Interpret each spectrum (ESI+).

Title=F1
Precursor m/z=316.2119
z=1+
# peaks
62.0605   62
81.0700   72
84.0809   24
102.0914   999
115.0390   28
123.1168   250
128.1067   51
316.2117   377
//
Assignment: Likely formula C16H29NO5 ([M+H]+, ion C16H30NO5+). (p = 0.91). Retention 2.0 min.
Candidates for C16H29NO5 [M+H]+, with the chance of each: 0.11 COC(=O)CCC(=O)OCCN1C(C)(C)CC(O)CC1(C)C; 0.03 CC1(C)CC(OC(=O)CCCC(=O)O)CC(C)(C)N1CCO (in silico); 0.03 COC(=O)CCC(=O)OC1CC(C)(C)N(CCO)C(C)(C)C1 (in silico); 0.83 not listed
Assigned peaks: 62.0605 C2H8NO+; 81.0700 C6H9+; 102.0914 C5H12NO+; 123.1168 C9H15+; 128.1067 C7H14NO+; 316.2117 C16H30NO5+ (precursor)

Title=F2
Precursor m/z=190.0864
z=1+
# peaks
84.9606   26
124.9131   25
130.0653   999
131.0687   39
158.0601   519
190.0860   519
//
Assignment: Likely formula C11H11NO2 ([M+H]+, ion C11H12NO2+). (p = 0.98). Retention 0.7 min.
Assigned peaks: 130.0653 C9H8N+ loss of C2H4O2; 158.0601 C10H8NO+ loss of CH4O; 190.0860 C11H12NO2+ (precursor)

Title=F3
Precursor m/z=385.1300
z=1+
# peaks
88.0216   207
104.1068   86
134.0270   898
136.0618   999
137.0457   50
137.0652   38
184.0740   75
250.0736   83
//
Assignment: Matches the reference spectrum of S-adenosylhomocysteine. Formula C14H20N6O5S, ion [M+H]+, structure Nc1ncnc2c1ncn2C1OC(CSCCC(N)C(=O)O)C(O)C1O. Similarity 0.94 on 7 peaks. Retention 0.3 min.
Assigned peaks: 88.0216 C3H6NS+; 134.0270 C4H8NO2S+ from *SCCC(N)C(=O)O; 136.0618 C5H6N5+ protonated adenine; 250.0736 C9H16NO5S+ from *C1OC(CSCCC(N)C(=O)O)C(O)C1O

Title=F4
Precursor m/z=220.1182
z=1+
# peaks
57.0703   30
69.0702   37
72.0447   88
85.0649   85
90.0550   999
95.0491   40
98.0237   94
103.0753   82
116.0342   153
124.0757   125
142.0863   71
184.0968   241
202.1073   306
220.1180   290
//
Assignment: [M+H]+, C9H17NO5, C(C)(C)(CO)C(O)C(=O)NCCC(=O)O, pantothenic acid [level 2]. Retention 0.5 min.
Assigned peaks: 57.0703 C4H9+; 69.0702 C5H9+; 72.0447 C3H6NO+; 85.0649 C5H9O+; 90.0550 C3H8NO2+; 95.0491 C6H7O+; 98.0237 C4H4NO2+; 103.0753 C5H11O2+ from *C(O)C(C)(C)CO; 116.0342 C4H6NO3+ from *C(=O)NCCC(=O)O; 124.0757 C7H10NO+ loss of C2H8O4; 142.0863 C7H12NO2+ loss of C2H6O3; 184.0968 C9H14NO3+ loss of 2 H2O; 202.1073 C9H16NO4+ loss of H2O; 220.1180 C9H18NO5+ (precursor)

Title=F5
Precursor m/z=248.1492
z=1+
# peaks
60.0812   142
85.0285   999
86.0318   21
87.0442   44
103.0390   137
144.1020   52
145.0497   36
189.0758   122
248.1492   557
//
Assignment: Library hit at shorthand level: CAR 4:0;O | C11H21NO5 | [M+H]+. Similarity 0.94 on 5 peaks. Retention 0.3 min.
Assigned peaks: 60.0812 C3H10N+; 85.0285 C4H5O2+; 103.0390 C4H7O3+; 144.1020 C7H14NO2+; 189.0758 C8H13O5+ loss of C3H9N; 248.1492 C11H22NO5+ (precursor)

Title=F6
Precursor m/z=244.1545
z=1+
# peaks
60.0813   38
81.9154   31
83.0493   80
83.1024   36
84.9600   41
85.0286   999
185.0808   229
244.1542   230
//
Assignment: acylcarnitine; CAR 5:1; C12H21NO4; [M+H]+. Retention 1.1 min.
Assigned peaks: 83.0493 C5H7O+; 85.0286 C4H5O2+; 185.0808 C9H13O4+ loss of C3H9N; 244.1542 C12H22NO4+ (precursor)

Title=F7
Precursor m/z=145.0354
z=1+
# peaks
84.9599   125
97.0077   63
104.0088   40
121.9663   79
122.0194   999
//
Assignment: Unassigned. Retention 1.1 min.

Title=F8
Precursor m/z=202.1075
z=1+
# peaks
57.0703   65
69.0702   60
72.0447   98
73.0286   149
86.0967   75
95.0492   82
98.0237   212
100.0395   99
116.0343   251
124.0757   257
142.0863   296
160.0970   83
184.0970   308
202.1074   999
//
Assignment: The ion is C9H16NO4+. (p = 1.00) Co-elutes with F4, which gives this ion as a fragment: possibly formed in the source. Retention 0.5 min.
Assigned peaks: 57.0703 C4H9+; 69.0702 C5H9+; 72.0447 C3H6NO+; 73.0286 C3H5O2+; 86.0967 C5H12N+; 95.0492 C6H7O+; 98.0237 C4H4NO2+; 100.0395 C4H6NO2+; 116.0343 C4H6NO3+ loss of C5H10O; 124.0757 C7H10NO+ loss of C2H6O3; 142.0863 C7H12NO2+ loss of C2H4O2; 160.0970 C7H14NO3+ loss of C2H2O; 184.0970 C9H14NO3+ loss of H2O; 202.1074 C9H16NO4+ (precursor)

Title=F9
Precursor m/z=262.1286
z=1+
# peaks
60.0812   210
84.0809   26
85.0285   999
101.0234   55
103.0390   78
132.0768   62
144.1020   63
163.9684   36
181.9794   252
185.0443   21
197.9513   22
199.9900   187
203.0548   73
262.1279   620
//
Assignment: acylcarnitine; CAR 4:1;O2; C11H19NO6; [M+H]+. Retention 0.3 min.
Assigned peaks: 60.0812 C3H10N+; 85.0285 C4H5O2+; 101.0234 C4H5O3+; 103.0390 C4H7O3+; 144.1020 C7H14NO2+; 203.0548 C8H11O6+ loss of C3H9N; 262.1279 C11H20NO6+ (precursor)

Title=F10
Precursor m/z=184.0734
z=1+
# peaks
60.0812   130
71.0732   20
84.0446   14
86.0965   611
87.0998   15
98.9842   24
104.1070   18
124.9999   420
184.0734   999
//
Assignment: The ion is C5H15NO4P+. Possibly formed in the source. (p = 1.00). Retention 0.3 min.
Assigned peaks: 60.0812 C3H10N+; 86.0965 C5H12N+ loss of H3PO4; 124.9999 C2H6O4P+ loss of C3H9N; 184.0734 C5H15NO4P+ (precursor)

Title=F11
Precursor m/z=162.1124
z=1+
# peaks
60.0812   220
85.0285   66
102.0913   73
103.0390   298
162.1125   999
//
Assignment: The ion is C7H16NO3+. (p = 1.00). Retention 0.3 min.
Assigned peaks: 60.0812 C3H10N+; 85.0285 C4H5O2+ loss of C3H11NO; 102.0913 C5H12NO+ loss of C2H4O2; 103.0390 C4H7O3+ loss of C3H9N; 162.1125 C7H16NO3+ (precursor)

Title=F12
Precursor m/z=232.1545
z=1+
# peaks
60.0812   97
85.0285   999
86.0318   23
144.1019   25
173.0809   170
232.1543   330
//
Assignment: Fragments are those of a acylcarnitine. Mass fits CAR 4:0, C11H21NO4, as [M+H]+. Retention 0.5 min.
Assigned peaks: 60.0812 C3H10N+; 85.0285 C4H5O2+; 173.0809 C8H13O4+ loss of C3H9N; 232.1543 C11H22NO4+ (precursor)

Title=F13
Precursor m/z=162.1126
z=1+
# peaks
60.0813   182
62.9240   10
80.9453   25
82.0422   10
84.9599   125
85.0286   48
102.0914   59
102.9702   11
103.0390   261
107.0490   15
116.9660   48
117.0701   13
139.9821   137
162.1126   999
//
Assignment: The ion is C7H16NO3+. (p = 1.00). Retention 0.8 min.
Assigned peaks: 60.0813 C3H10N+; 85.0286 C4H5O2+ loss of C3H11NO; 102.0914 C5H12NO+ loss of C2H4O2; 103.0390 C4H7O3+ loss of C3H9N; 162.1126 C7H16NO3+ (precursor)

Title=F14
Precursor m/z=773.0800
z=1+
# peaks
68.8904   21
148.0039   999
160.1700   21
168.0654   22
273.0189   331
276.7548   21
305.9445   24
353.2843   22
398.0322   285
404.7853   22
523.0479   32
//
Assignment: Not annotated. Retention 0.3 min.

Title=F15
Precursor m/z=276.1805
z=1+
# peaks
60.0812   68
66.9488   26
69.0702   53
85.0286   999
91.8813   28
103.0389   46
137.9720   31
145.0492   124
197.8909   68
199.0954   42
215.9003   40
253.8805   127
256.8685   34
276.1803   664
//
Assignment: acylcarnitine; CAR 6:0;O; C13H25NO5; [M+H]+. The places of the oxygens and of any double bond are not determined. Retention 1.0 min.
Assigned peaks: 60.0812 C3H10N+; 69.0702 C5H9+; 85.0286 C4H5O2+; 103.0389 C4H7O3+; 145.0492 C6H9O4+; 276.1803 C13H26NO5+ (precursor)

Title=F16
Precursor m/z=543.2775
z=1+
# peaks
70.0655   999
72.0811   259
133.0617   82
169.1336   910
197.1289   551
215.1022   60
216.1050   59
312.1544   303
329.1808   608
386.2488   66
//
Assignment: Likely formula C23H38N6O9 ([M+H]+, ion C23H39N6O9+). (p = 1.00). Retention 0.6 min.
Candidates for C23H38N6O9 [M+H]+, with the chance of each: 0.20 CC(C)C(N)C(=O)NC(CC(=O)O)C(=O)N1CCCC1C(=O)NC(C(=O)NC(CC(N)=O)C(=O)O)C(C)C (in silico); 0.80 not listed
Assigned peaks: 70.0655 C4H8N+; 72.0811 C4H10N+; 133.0617 C4H9N2O3+; 169.1336 C9H17N2O+; 197.1289 C10H17N2O2+; 215.1022 C9H15N2O4+

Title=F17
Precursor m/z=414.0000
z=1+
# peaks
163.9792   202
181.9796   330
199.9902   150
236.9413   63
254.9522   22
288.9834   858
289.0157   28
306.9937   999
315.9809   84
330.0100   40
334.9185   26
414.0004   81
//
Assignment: No annotation. Retention 0.3 min.

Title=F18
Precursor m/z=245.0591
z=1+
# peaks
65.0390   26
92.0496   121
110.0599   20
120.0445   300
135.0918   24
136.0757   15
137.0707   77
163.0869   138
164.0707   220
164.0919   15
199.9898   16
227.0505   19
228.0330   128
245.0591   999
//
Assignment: Likely formula C9H12N2O4S ([M+H]+, ion C9H13N2O4S+). (p = 0.97). Retention 0.5 min.
Assigned peaks: 65.0390 C5H5+; 92.0496 C6H6N+; 110.0599 C6H8NO+; 120.0445 C7H6NO+; 135.0918 C8H11N2+; 136.0757 C8H10NO+; 137.0707 C7H9N2O+; 163.0869 C9H11N2O+ loss of H2O3S; 164.0707 C9H10NO2+ loss of H3NO2S; 228.0330 C9H10NO4S+ loss of NH3; 245.0591 C9H13N2O4S+ (precursor)

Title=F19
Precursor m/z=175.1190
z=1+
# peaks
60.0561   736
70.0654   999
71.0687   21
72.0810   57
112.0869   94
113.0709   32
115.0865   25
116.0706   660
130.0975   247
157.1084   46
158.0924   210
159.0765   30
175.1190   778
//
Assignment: Level 2: Arginine | C6H14N4O2 | [M+H]+ | N=C(N)NCCCC(N)C(=O)O. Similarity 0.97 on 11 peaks. Retention 0.3 min.
Assigned peaks: 70.0654 C4H8N+; 72.0810 C4H10N+; 112.0869 C5H10N3+ loss of CH5NO2; 113.0709 C5H9N2O+ loss of CH6N2O; 115.0865 C5H11N2O+ loss of CH4N2O; 116.0706 C5H10NO2+ from *CCCC(N)C(=O)O; 130.0975 C5H12N3O+ loss of CH3NO; 157.1084 C6H13N4O+ loss of H2O; 158.0924 C6H12N3O2+ loss of NH3; 175.1190 C6H15N4O2+ (precursor)

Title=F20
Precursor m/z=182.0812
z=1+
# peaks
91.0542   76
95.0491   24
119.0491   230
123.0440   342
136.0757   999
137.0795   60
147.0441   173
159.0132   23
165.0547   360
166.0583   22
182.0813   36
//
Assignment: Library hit: Tyrosine; C9H11NO3; [M+H]+; Oc1ccc(CC(N)C(=O)O)cc1. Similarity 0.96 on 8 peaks. Retention 0.4 min.
Assigned peaks: 91.0542 C7H7+ loss of C2H5NO3; 95.0491 C6H7O+ loss of C3H5NO2; 119.0491 C8H7O+ loss of CH5NO2; 123.0440 C7H7O2+ loss of C2H5NO; 136.0757 C8H10NO+ loss of CH2O2; 147.0441 C9H7O2+ loss of H2O + NH3; 165.0547 C9H9O3+ loss of NH3; 182.0813 C9H12NO3+ (precursor)

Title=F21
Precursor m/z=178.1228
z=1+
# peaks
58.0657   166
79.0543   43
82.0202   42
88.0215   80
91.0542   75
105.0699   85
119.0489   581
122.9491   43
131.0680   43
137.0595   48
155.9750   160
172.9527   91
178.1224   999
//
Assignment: The ion is C11H16NO+. (p = 1.00). Retention 2.2 min.
Candidates for C11H16NO [M]+, with the chance of each: 0.23 trimethyl(phenacyl)azanium, C[N+](C)(C)CC(=O)c1ccccc1; 0.18 (3-formylphenyl)methyl-trimethylazanium, C[N+](C)(C)Cc1cccc(C=O)c1; 0.17 (2-formylphenyl)methyl-trimethylazanium, C[N+](C)(C)Cc1ccccc1C=O; 0.04 (4-formylphenyl)methyl-trimethylazanium, C[N+](C)(C)Cc1ccc(C=O)cc1; 0.38 not listed
Assigned peaks: 58.0657 C3H8N+; 79.0543 C6H7+ loss of C5H9NO; 91.0542 C7H7+ loss of C4H9NO; 105.0699 C8H9+ loss of C3H7NO; 119.0489 C8H7O+ loss of C3H9N; 178.1224 C11H16NO+ (precursor)

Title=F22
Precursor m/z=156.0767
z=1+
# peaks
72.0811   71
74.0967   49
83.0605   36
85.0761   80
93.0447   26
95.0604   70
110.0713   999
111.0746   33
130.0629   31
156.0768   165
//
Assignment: histidine, NC(Cc1c[nH]cn1)C(=O)O; C6H9N3O2, [M+H]+. No standard was run. Class: Carboxylic acids and derivatives. (p = 0.91). Retention 0.2 min.
Candidates for C6H9N3O2 [M+H]+, with the chance of each: 0.91 histidine, NC(Cc1c[nH]cn1)C(=O)O; 0.09 not listed
Assigned peaks: 72.0811 C4H10N+ loss of C2N2O2; 85.0761 C4H9N2+ loss of C2HNO2; 95.0604 C5H7N2+ loss of CH3NO2; 110.0713 C5H8N3+ histidine immonium; 156.0768 C6H10N3O2+ (precursor)

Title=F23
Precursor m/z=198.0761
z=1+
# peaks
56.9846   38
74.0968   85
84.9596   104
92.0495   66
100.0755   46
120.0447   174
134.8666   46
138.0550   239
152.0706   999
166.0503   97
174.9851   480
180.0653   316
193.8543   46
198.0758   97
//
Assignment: Likely formula C9H11NO4 ([M+H]+, ion C9H12NO4+). (p = 0.93). Retention 1.8 min.
Assigned peaks: 92.0495 C6H6N+; 100.0755 C5H10NO+ loss of C4H2O3; 120.0447 C7H6NO+ loss of C2H6O3; 138.0550 C7H8NO2+ loss of C2H4O2; 152.0706 C8H10NO2+ loss of CH2O2; 166.0503 C8H8NO3+ loss of CH4O; 180.0653 C9H10NO3+ loss of H2O; 198.0758 C9H12NO4+ (precursor)

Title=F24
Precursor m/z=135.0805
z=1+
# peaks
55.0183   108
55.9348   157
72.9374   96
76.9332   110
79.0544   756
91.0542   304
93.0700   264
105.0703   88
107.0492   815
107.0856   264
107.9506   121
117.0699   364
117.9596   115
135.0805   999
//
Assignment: The ion is C9H11O+. (p = 1.00). Retention 2.1 min.
Assigned peaks: 55.0183 C3H3O+ loss of C6H8; 79.0544 C6H7+ loss of C3H4O; 91.0542 C7H7+ loss of C2H4O; 93.0700 C7H9+ loss of C2H2O; 105.0703 C8H9+ loss of CH2O; 107.0492 C7H7O+ loss of C2H4; 107.0856 C8H11+ loss of CO; 117.0699 C9H9+ loss of H2O; 135.0805 C9H11O+ (precursor)

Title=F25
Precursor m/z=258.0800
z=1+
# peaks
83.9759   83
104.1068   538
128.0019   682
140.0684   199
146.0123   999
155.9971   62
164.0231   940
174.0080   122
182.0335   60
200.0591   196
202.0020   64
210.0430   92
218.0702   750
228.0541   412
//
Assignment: No confident match or formula. Retention 0.5 min.

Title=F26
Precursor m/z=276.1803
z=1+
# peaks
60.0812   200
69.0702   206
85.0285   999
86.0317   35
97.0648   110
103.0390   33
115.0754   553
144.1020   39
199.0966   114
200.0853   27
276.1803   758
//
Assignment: Lipid: CAR 6:0;O (C13H25NO5, [M+H]+). Retention 0.5 min.
Assigned peaks: 60.0812 C3H10N+; 69.0702 C5H9+; 85.0285 C4H5O2+; 97.0648 C6H9O+; 115.0754 C6H11O2+; 199.0966 C10H15O4+ loss of C3H11NO; 276.1803 C13H26NO5+ (precursor)

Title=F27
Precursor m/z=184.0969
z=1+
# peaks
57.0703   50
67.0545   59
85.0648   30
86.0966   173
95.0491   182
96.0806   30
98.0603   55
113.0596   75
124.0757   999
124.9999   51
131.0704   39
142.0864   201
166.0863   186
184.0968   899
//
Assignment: The ion is C9H14NO3+. (p = 1.00). Retention 0.5 min.
Assigned peaks: 57.0703 C4H9+; 67.0545 C5H7+; 86.0966 C5H12N+ loss of C4H2O3; 95.0491 C6H7O+ loss of C3H7NO2; 98.0603 C5H8NO+ loss of C4H6O2; 113.0596 C6H9O2+ loss of C3H5NO; 124.0757 C7H10NO+ loss of C2H4O2; 142.0864 C7H12NO2+ loss of C2H2O; 166.0863 C9H12NO2+ loss of H2O; 184.0968 C9H14NO3+ (precursor)

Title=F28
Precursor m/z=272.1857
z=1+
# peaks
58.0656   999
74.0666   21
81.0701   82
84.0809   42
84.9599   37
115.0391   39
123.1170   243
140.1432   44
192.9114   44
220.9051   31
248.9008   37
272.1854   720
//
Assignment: Likely formula C14H25NO4 ([M+H]+, ion C14H26NO4+). (p = 0.97). Retention 2.2 min.
Candidates for C14H25NO4 [M+H]+, with the chance of each: 0.25 COC(=O)CCC(=O)OC1CC(C)(C)NC(C)(C)C1; 0.23 CC1(C)CC(OC(=O)CCCC(=O)O)CC(C)(C)N1; 0.04 CC(CC(=O)OC1CC(C)(C)NC(C)(C)C1)C(=O)O; 0.48 not listed
Assigned peaks: 58.0656 C3H8N+; 81.0701 C6H9+; 84.0809 C5H10N+; 123.1170 C9H15+; 140.1432 C9H18N+; 272.1854 C14H26NO4+ (precursor)

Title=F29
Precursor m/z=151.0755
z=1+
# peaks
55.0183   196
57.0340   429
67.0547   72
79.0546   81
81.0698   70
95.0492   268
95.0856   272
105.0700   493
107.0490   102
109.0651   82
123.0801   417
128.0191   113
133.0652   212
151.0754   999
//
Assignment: The ion is C9H11O2+. (p = 1.00). Retention 2.1 min.
Assigned peaks: 55.0183 C3H3O+ loss of C6H8O; 57.0340 C3H5O+ loss of C6H6O; 67.0547 C5H7+ loss of C4H4O2; 79.0546 C6H7+ loss of C3H4O2; 81.0698 C6H9+ loss of C3H2O2; 95.0492 C6H7O+ loss of C3H4O; 95.0856 C7H11+ loss of C2O2; 105.0700 C8H9+ loss of CH2O2; 107.0490 C7H7O+ loss of C2H4O; 109.0651 C7H9O+ loss of C2H2O; 123.0801 C8H11O+ loss of CO; 133.0652 C9H9O+ loss of H2O; 151.0754 C9H11O2+ (precursor)

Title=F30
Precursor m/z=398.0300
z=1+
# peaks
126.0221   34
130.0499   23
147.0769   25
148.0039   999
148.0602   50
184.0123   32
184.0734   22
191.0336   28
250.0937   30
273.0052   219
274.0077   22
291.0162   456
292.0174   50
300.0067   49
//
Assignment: No confident match or formula. Retention 0.3 min.

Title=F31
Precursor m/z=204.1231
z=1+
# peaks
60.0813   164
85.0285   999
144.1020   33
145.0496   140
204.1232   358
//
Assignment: The ion is C9H18NO4+. Class: Carboxylic acids and derivatives. (p = 1.00). Retention 0.3 min.
Assigned peaks: 60.0813 C3H10N+; 85.0285 C4H5O2+; 145.0496 C6H9O4+ loss of C3H9N; 204.1232 C9H18NO4+ (precursor)

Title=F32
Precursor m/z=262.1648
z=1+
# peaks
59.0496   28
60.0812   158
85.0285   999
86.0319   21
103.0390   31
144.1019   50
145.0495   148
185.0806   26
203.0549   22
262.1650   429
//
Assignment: acylcarnitine; CAR 5:0;O; C12H23NO5; [M+H]+. Retention 0.4 min.
Assigned peaks: 60.0812 C3H10N+; 85.0285 C4H5O2+; 144.1019 C7H14NO2+; 145.0495 C6H9O4+; 262.1650 C12H24NO5+ (precursor)

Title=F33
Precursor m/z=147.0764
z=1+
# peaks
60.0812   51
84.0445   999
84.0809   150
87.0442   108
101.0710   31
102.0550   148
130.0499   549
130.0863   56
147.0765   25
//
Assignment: C5H10N2O3, seen as [M+H]+. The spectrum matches Glutamine, N=C(O)CCC(N)C(=O)O (MSI level 2). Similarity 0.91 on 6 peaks. Retention 0.3 min.
Assigned peaks: 84.0445 C4H6NO+ loss of CH5NO2; 101.0710 C4H9N2O+ loss of CH2O2; 102.0550 C4H8NO2+ loss of CH3NO; 130.0499 C5H8NO3+ loss of NH3; 147.0765 C5H11N2O3+ (precursor)

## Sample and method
Sample origin: Mus musculus
MS platform: Q Exactive
Preparation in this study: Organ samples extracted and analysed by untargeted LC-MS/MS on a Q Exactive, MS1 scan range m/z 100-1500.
Sex: female
Project: ABX 3D Mouse Plates 22-28
MassIVE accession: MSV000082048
